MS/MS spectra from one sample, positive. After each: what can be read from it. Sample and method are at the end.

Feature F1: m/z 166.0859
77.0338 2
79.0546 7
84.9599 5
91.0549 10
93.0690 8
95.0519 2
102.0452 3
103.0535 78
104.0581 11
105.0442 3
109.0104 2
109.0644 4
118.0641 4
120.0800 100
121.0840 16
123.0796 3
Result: Phenylalanine, C9H11NO2, [M+H]+, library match (level 2). SMILES NC(Cc1ccccc1)C(=O)O No standard was run, so an isomer is possible. Belongs to Organic acids and derivatives / Carboxylic acids and derivatives. RT = 0.5 min.
Assigned peaks: 120.0800 = C8H10N+ phenylalanine immonium; 103.0535 = C8H7+ (loss of CH5NO2); 93.0690 = C7H9+ (loss of C2H3NO2); 91.0549 = C7H7+ benzyl/tropylium; 79.0546 = C6H7+ (loss of C3H5NO2)

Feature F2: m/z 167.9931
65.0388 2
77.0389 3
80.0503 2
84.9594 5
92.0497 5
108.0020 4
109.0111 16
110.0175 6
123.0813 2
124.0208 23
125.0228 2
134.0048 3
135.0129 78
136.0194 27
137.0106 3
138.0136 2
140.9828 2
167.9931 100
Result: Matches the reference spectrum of 2-Mercaptobenzothiazole. Formula C7H5NS2, ion [M+H]+, structure S=c1[nH]c2ccccc2s1. Compound class: Organoheterocyclic compounds / Benzothiazoles. RT = 4.4 min.
Assigned peaks: 167.9931 = precursor; 140.9828 = C6H5S2+ (loss of HCN); 135.0129 = C7H5NS+•; 134.0048 = C7H4NS+ (loss of H2S); 124.0208 = C6H6NS+ (loss of CS); 109.0111 = C6H5S+ (loss of CHNS); 92.0497 = C6H6N+ (loss of CS2); 77.0389 = C6H5+ phenyl; 65.0388 = C5H5+ (loss of C2HNS2)

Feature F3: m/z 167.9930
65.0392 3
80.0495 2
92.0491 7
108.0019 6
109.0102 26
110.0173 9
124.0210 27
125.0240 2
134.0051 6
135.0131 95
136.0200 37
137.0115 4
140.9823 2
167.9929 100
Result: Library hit: 2-Mercaptobenzothiazole; C7H5NS2; [M+H]+; S=c1[nH]c2ccccc2s1. RT = 4.4 min.
Assigned peaks: 167.9929 = precursor; 140.9823 = C6H5S2+ (loss of HCN); 135.0131 = C7H5NS+•; 134.0051 = C7H4NS+ (loss of H2S); 124.0210 = C6H6NS+ (loss of CS); 109.0102 = C6H5S+ (loss of CHNS); 92.0491 = C6H6N+ (loss of CS2); 65.0392 = C5H5+ (loss of C2HNS2)

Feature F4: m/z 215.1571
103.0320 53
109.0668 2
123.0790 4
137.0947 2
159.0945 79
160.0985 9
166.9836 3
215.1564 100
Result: Likely formula C11H22N2S ([M+H]+, ion C11H23N2S+). Confidence 0.98. RT = 4.4 min.
Assigned peaks: 215.1564 = precursor; 159.0945 = C7H15N2S+ (loss of C4H8); 103.0320 = C3H7N2S+ (loss of C8H16)
Candidates for C11H22N2S [M+H]+, with the chance of each: 5% CCCCN(CCCC)C1=NCCS1 (in silico); 5% 1,3-dibutylimidazolidine-2-thione, CCCCN1CCN(CCCC)C1=S; 90% other

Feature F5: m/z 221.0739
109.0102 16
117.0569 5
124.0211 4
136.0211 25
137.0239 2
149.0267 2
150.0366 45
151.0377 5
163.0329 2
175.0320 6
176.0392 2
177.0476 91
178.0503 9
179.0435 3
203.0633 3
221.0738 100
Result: [M+H]+, C11H12N2OS, n1c(N2CCOCC2)sc2ccccc12, 2-(4-Morpholinyl)benzothiazole [level 2]. RT = 4.7 min.
Assigned peaks: 221.0738 = precursor; 203.0633 = C11H11N2S+ (loss of H2O); 177.0476 = C9H9N2S+ (loss of C2H4O); 175.0320 = C9H7N2S+ (loss of C2H6O); 163.0329 = C8H7N2S+ (loss of C3H6O); 150.0366 = C8H8NS+ (loss of C3H5NO); 136.0211 = C7H6NS+ (loss of C4H7NO); 124.0211 = C6H6NS+ (loss of C5H7NO)

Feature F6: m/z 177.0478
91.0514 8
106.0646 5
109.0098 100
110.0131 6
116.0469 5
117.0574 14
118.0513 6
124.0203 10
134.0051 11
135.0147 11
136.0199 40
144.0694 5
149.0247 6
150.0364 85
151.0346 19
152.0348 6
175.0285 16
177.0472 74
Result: The ion is C9H9N2S+. May be an in-source fragment. Confidence 0.98. RT = 4.7 min.
Assigned peaks: 177.0472 = precursor; 150.0364 = C8H8NS+ (loss of HCN); 134.0051 = C7H4NS+ (loss of C2H5N); 124.0203 = C6H6NS+ (loss of C3H3N); 117.0574 = C8H7N+•; 109.0098 = C6H5S+ (loss of C3H4N2); 106.0646 = C7H8N+ (loss of C2HNS)

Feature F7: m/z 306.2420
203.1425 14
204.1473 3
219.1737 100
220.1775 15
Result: The ion is C19H32NO2+. Likely class: Benzene and substituted derivatives. Confidence 1.00. RT = 5.1 min.
Assigned peaks: 219.1737 = C15H23O+ (loss of C4H9NO); 203.1425 = C14H19O+ (loss of C5H13NO)

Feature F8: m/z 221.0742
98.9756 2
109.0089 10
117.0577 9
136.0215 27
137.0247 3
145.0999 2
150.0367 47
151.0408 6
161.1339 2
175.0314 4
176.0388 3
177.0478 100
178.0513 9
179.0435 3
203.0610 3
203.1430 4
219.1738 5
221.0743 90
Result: Level 2: 2-(4-Morpholinyl)benzothiazole | C11H12N2OS | [M+H]+ | s1c(N2CCOCC2)nc2ccccc12 No standard was run, so an isomer is possible. RT = 5.2 min.
Assigned peaks: 221.0743 = precursor; 177.0478 = C9H9N2S+ (loss of C2H4O); 175.0314 = C9H7N2S+ (loss of C2H6O); 150.0367 = C8H8NS+ (loss of C3H5NO); 136.0215 = C7H6NS+ (loss of C4H7NO)

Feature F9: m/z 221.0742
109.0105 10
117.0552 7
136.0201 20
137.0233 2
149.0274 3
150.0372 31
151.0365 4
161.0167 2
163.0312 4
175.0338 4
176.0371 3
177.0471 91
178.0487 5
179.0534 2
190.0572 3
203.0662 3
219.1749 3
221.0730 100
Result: Putatively 2-(4-Morpholinyl)benzothiazole (C11H12N2OS, [M+H]+): c1ccc2sc(N3CCOCC3)nc2c1. (Organoheterocyclic compounds / Benzothiazoles). RT = 5.2 min.
Assigned peaks: 221.0730 = precursor; 177.0471 = C9H9N2S+ (loss of C2H4O); 163.0312 = C8H7N2S+ (loss of C3H6O); 150.0372 = C8H8NS+ (loss of C3H5NO)

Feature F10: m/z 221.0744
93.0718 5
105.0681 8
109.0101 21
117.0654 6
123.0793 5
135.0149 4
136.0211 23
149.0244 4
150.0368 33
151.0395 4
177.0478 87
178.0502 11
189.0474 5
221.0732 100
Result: C11H12N2OS, seen as [M+H]+; assigned to 2-(4-Morpholinyl)benzothiazole, c1ccc2sc(N3CCOCC3)nc2c1. Likely class: Benzothiazoles. Confidence 0.93. RT = 6.0 min.
Assigned peaks: 221.0732 = precursor; 189.0474 = C10H9N2S+ (loss of CH4O); 177.0478 = C9H9N2S+ (loss of C2H4O); 150.0368 = C8H8NS+ (loss of C3H5NO); 136.0211 = C7H6NS+ (loss of C4H7NO); 123.0793 = C8H11O+ (loss of C3H2N2S); 109.0101 = C6H5S+ (loss of C5H8N2O)
Candidates for C11H12N2OS [M+H]+, with the chance of each: 93% 2-(4-Morpholinyl)benzothiazole, c1ccc2sc(N3CCOCC3)nc2c1; 7% other

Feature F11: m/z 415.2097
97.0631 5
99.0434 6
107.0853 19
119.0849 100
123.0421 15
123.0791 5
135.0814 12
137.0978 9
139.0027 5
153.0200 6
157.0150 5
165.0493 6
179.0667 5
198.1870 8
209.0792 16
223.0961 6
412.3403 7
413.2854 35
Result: The ion is C22H32NaO6+. Confidence 0.97. RT = 6.4 min.
Assigned peaks: 223.0961 = C12H15O4+ (loss of C10H17NaO2); 179.0667 = C8H12NaO3+; 119.0849 = C9H11+; 107.0853 = C8H11+; 99.0434 = C5H7O2+; 97.0631 = C4H10NaO+

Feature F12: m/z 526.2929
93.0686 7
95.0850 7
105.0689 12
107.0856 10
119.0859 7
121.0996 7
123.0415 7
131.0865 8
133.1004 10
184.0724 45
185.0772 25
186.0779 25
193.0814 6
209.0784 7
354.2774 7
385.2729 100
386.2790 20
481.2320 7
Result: The ion is C27H45NO7P+. Likely class: Glycerophospholipids. Confidence 0.99. RT = 6.7 min.
Assigned peaks: 385.2729 = C25H37O3+ (loss of C2H8NO4P); 184.0724 = C5H15NO4P+; 133.1004 = C10H13+; 119.0859 = C9H11+; 107.0856 = C8H11+; 105.0689 = C8H9+; 95.0850 = C7H11+

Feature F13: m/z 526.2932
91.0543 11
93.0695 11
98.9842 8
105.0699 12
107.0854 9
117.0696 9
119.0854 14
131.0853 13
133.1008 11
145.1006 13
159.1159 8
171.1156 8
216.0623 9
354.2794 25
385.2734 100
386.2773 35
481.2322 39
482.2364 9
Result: LPE 22:6, C27H44NO7P, [M+H]+; lysophosphatidylethanolamine by its class-specific fragments. RT = 6.8 min.
Assigned peaks: 481.2322 = C25H38O7P+ (loss of C2H7N); 385.2734 = C25H37O3+ (loss of C2H8NO4P); 354.2794 = C24H36NO+ (loss of C3H9O6P); 216.0623 = C5H15NO6P+; 171.1156 = C13H15+; 159.1159 = C12H15+; 145.1006 = C11H13+; 133.1008 = C10H13+; 131.0853 = C10H11+; 119.0854 = C9H11+; 117.0696 = C9H9+; 107.0854 = C8H11+; 105.0699 = C8H9+; 98.9842 = H4O4P+; 93.0695 = C7H9+; 91.0543 = C7H7+

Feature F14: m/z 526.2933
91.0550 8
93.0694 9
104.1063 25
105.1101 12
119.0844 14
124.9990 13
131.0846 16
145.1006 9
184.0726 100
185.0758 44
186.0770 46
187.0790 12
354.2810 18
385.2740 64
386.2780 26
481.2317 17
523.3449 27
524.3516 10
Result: The ion is C27H45NO7P+. Likely class: Glycerophospholipids. Confidence 1.00. RT = 6.8 min.
Assigned peaks: 385.2740 = C25H37O3+ (loss of C2H8NO4P); 184.0726 = C5H15NO4P+; 145.1006 = C11H13+; 131.0846 = C10H11+; 124.9990 = C2H6O4P+; 119.0844 = C9H11+; 104.1063 = C5H14NO+; 93.0694 = C7H9+; 91.0550 = C7H7+

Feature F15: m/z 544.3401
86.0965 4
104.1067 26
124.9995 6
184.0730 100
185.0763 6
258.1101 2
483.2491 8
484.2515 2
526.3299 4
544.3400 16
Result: LPC 20:4, C28H50NO7P, [M+H]+; lysophosphatidylcholine by its class-specific fragments. The chain is known only by its carbons and double bonds. RT = 6.8 min.
Assigned peaks: 544.3400 = precursor; 526.3299 = C28H49NO6P+ (loss of H2O); 184.0730 = C5H15NO4P+; 124.9995 = C2H6O4P+; 104.1067 = C5H14NO+; 86.0965 = C5H12N+

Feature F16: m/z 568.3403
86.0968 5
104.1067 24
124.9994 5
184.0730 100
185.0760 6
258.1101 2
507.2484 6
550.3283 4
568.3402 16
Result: [M+H]+ of LPC 22:6, C30H50NO7P (rule-based lipid annotation). Double-bond position and branching are not determined. RT = 6.8 min.
Assigned peaks: 568.3402 = precursor; 550.3283 = C30H49NO6P+ (loss of H2O); 184.0730 = C5H15NO4P+; 124.9994 = C2H6O4P+; 104.1067 = C5H14NO+; 86.0968 = C5H12N+

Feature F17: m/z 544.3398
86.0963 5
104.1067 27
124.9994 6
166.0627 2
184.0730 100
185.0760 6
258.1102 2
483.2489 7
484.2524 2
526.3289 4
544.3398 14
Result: Level 3: LPC 20:4 | C28H50NO7P | [M+H]+. RT = 6.9 min.
Assigned peaks: 544.3398 = precursor; 184.0730 = C5H15NO4P+; 124.9994 = C2H6O4P+; 104.1067 = C5H14NO+; 86.0963 = C5H12N+

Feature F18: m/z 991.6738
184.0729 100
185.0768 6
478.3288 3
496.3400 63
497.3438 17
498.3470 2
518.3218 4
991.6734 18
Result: The ion is C48H101N2O14P2+. Likely class: Glycerophospholipids. Confidence 0.98. RT = 6.9 min.
Assigned peaks: 991.6734 = precursor; 184.0729 = C5H15NO4P+

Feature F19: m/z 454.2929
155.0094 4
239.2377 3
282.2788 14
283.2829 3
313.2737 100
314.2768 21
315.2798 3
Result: LPE 16:0, C21H44NO7P, [M+H]+; lysophosphatidylethanolamine by its class-specific fragments. Branching and the place of the chain on the backbone are not determined. RT = 6.9 min.
Assigned peaks: 313.2737 = C19H37O3+ (loss of C2H8NO4P); 282.2788 = C18H36NO+ (loss of C3H9O6P); 155.0094 = C3H8O5P+

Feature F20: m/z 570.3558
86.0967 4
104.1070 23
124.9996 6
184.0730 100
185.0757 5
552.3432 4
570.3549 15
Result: lysophosphatidylcholine; LPC 22:5; C30H52NO7P; [M+H]+. RT = 7.0 min.
Assigned peaks: 570.3549 = precursor; 184.0730 = C5H15NO4P+; 124.9996 = C2H6O4P+; 104.1070 = C5H14NO+

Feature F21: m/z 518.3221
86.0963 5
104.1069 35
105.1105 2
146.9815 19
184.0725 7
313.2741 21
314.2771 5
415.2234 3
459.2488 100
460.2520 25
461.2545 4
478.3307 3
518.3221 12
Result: C24H50NO7P, [M+Na]+: LPC 16:0 or an isomer (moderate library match). RT = 7.0 min.
Assigned peaks: 518.3221 = precursor; 459.2488 = C21H41NaO7P+ (loss of C3H9N); 313.2741 = C19H37O3+; 146.9815 = C2H5NaO4P+; 104.1069 = C5H14NO+; 86.0963 = C5H12N+

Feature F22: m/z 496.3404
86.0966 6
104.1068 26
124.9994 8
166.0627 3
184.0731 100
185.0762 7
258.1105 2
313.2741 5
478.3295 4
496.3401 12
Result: Lipid: LPC 16:0 (C24H50NO7P, [M+H]+). The spectrum gives chain length, not branching or attachment site. RT = 7.0 min.
Assigned peaks: 496.3401 = precursor; 478.3295 = C24H49NO6P+ (loss of H2O); 313.2741 = C19H37O3+ (loss of C5H14NO4P); 184.0731 = C5H15NO4P+; 124.9994 = C2H6O4P+; 104.1068 = C5H14NO+; 86.0966 = C5H12N+

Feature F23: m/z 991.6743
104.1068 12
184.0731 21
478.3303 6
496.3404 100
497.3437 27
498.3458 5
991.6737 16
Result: The ion is C48H101N2O14P2+. Likely class: Glycerophospholipids. Confidence 0.98. RT = 7.0 min.
Assigned peaks: 991.6737 = precursor; 478.3303 = C31H44NO3+; 184.0731 = C5H15NO4P+; 104.1068 = C5H14NO+

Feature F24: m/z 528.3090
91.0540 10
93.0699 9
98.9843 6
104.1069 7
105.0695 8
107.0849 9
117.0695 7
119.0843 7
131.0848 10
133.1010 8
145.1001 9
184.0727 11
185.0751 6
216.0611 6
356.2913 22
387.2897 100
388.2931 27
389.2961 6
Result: The ion is C27H47NO7P+. Likely class: Glycerophospholipids. Confidence 1.00. RT = 7.1 min.
Assigned peaks: 387.2897 = C25H39O3+ (loss of C2H8NO4P); 184.0727 = C5H15NO4P+; 145.1001 = C11H13+; 133.1010 = C10H13+; 131.0848 = C10H11+; 117.0695 = C9H9+; 107.0849 = C8H11+; 105.0695 = C8H9+; 104.1069 = C5H14NO+; 98.9843 = H4O4P+; 93.0699 = C7H9+; 91.0540 = C7H7+

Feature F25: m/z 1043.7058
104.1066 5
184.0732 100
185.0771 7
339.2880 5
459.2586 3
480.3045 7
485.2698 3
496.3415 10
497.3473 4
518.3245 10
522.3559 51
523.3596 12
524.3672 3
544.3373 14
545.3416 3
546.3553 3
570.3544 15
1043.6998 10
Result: The ion is C52H105N2O14P2+. Likely class: Glycerophospholipids. Confidence 0.90. RT = 7.1 min.
Assigned peaks: 1043.6998 = precursor; 496.3415 = C31H46NO4+; 339.2880 = C21H39O3+; 184.0732 = C5H15NO4P+; 104.1066 = C5H14NO+

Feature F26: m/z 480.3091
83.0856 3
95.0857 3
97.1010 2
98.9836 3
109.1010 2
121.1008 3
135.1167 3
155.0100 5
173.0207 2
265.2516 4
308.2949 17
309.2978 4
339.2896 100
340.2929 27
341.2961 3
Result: Lipid: LPE 18:1 (C23H46NO7P, [M+H]+). Double-bond position and branching are not determined. RT = 7.1 min.
Assigned peaks: 339.2896 = C21H39O3+ (loss of C2H8NO4P); 308.2949 = C20H38NO+ (loss of C3H9O6P); 155.0100 = C3H8O5P+

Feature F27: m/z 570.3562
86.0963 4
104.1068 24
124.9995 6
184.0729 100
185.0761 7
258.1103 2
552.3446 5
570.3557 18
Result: [M+H]+ of LPC 22:5, C30H52NO7P (rule-based lipid annotation). May be an in-source fragment of F25. RT = 7.1 min.
Assigned peaks: 570.3557 = precursor; 552.3446 = C30H51NO6P+ (loss of H2O); 184.0729 = C5H15NO4P+; 124.9995 = C2H6O4P+; 104.1068 = C5H14NO+

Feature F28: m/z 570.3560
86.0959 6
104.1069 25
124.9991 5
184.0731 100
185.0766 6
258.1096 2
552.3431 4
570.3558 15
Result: Level 3: LPC 22:5 | C30H52NO7P | [M+H]+. May be an in-source fragment of F25. RT = 7.2 min.
Assigned peaks: 570.3558 = precursor; 552.3431 = C30H51NO6P+ (loss of H2O); 184.0731 = C5H15NO4P+; 124.9991 = C2H6O4P+; 104.1069 = C5H14NO+; 86.0959 = C5H12N+

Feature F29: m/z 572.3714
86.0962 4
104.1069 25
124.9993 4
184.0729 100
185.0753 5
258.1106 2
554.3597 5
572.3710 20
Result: Lipid: LPC 22:4 (C30H54NO7P, [M+H]+). The chain is known only by its carbons and double bonds. RT = 7.3 min.
Assigned peaks: 572.3710 = precursor; 554.3597 = C30H53NO6P+ (loss of H2O); 184.0729 = C5H15NO4P+; 124.9993 = C2H6O4P+; 104.1069 = C5H14NO+

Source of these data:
Source given for the study: food metagenome
MS platform: maXis
Preparation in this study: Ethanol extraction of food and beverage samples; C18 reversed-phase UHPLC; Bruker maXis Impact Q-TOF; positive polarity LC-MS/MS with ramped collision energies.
Sample metadata: extract: ethanol; method: C18 RP-UHPLC, Bruker maXis Impact Q-TOF, positive mode LC-MS/MS; material: food and beverage
Data set: Global Foodomics dataset 3500
Keywords: food
